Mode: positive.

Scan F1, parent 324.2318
324.2318 49.0% C22H30NO+ (precursor) / 199.0977 39.1% / 198.0903 100.0% C13H12NO+ / 184.0784 17.4% / 182.0962 13.1% C13H12N+ / 172.0750 32.1% C11H10NO+ / 160.0745 13.4% C10H10NO+ / 159.0650 20.0% / 95.0846 17.3% C7H11+ / 81.0697 11.9% C6H9+
Annotation?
The ion is C22H30NO+. Estimated probability 0.97. RT 7.2 min.

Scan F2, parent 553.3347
553.3331 100.0% C28H50NaO9+ (precursor) / 408.2777 16.9% / 407.2760 60.3% C22H40NaO5+ / 358.1904 10.0% / 357.1862 35.9% C16H30NaO7+ / 212.1277 6.0% / 211.1300 53.7% C10H20NaO3+ / 187.0563 15.5% C6H12NaO5+ / 169.0470 6.8% C6H10NaO4+ / 137.1344 5.7%
Which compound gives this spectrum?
C28H50NaO9+; most likely C28H50O9 as [M+Na]+. No structure assigned. Estimated probability 0.94. RT 7.8 min.
Possible structures for C28H50O9 [M+Na]+ (probability): CCCCCCC=CCC(CC(=O)OC(CCCCCCC)CC(=O)O)OC1OC(C)C(O)C(O)C1O (0.12) | CCCCCCCC=CC(CC(=O)O)OC(=O)CC(CCCCCCC)OC1OC(C)C(O)C(O)C1O (in silico) (0.11) | something else (0.77)

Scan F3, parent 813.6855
811.6135 9.4% / 671.6320 9.6% / 645.2053 9.8% / 466.7525 8.8% / 340.2932 8.8% / 250.1811 9.4% C15H24NO2+ / 184.1004 19.2% / 184.0725 100.0% C5H15NO4P+ / 176.0397 10.8% / 169.1686 12.1% C10H21N2+
What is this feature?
sphingomyelin; SM 42:2;O2; C47H93N2O6P; [M+H]+. Only the total of carbons and double bonds is known. RT 8.6 min.

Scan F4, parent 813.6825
461.1849 14.9% / 458.2822 14.2% / 339.9698 17.2% / 339.2957 14.4% / 212.0032 17.4% / 184.0729 100.0% C5H15NO4P+ / 183.9519 13.6% / 141.0614 14.4% / 124.9981 12.5% / 79.0031 12.5%
Which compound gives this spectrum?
Level 3: SM 42:2;O2 | C47H93N2O6P | [M+H]+. Only the total of carbons and double bonds is known. RT 8.7 min.

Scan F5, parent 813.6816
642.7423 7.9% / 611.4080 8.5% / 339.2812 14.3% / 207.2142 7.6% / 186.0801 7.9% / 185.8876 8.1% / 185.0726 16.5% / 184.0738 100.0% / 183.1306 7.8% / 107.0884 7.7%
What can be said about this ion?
Lipid: SM 42:2;O2 (C47H93N2O6P, [M+H]+). Only the total of carbons and double bonds is known. RT 9.3 min.

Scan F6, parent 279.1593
218.1040 8.5% / 216.0983 8.3% / 210.1376 8.3% / 205.1055 8.9% / 178.0841 10.0% / 149.0230 100.0% C8H5O3+ / 121.0411 16.5% / 121.0265 25.1% / 93.0333 8.5% C6H5O+ / 85.9081 8.2%
Which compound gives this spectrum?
C16H23O4+; most likely C16H22O4 as [M+H]+. No structure assigned. Class: Benzene and substituted derivatives. Estimated probability 0.97. RT 9.8 min.
Possible structures for C16H22O4 [M+H]+ (probability): Octyl hydrogen phthalate, CCCCCCCCOC(=O)c1ccccc1C(=O)O (0.20) | 2-(2-methylheptoxycarbonyl)benzoic acid, CCCCCC(C)COC(=O)c1ccccc1C(=O)O (0.04) | Dibutyl phthalate, CCCCOC(=O)c1ccccc1C(=O)OCCCC (0.04) | 2-(2,3-dimethylhexoxycarbonyl)benzoic acid, CCCC(C)C(C)COC(=O)c1ccccc1C(=O)O (0.03) | something else (0.69)

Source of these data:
Species named by the depositors: Homo sapiens
Mass spectrometer: maXis
Preparation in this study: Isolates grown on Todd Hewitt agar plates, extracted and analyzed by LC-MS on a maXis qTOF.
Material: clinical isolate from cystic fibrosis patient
Medium: Todd Hewitt agar
Data set: CF Strains Todd Hewitt Agar
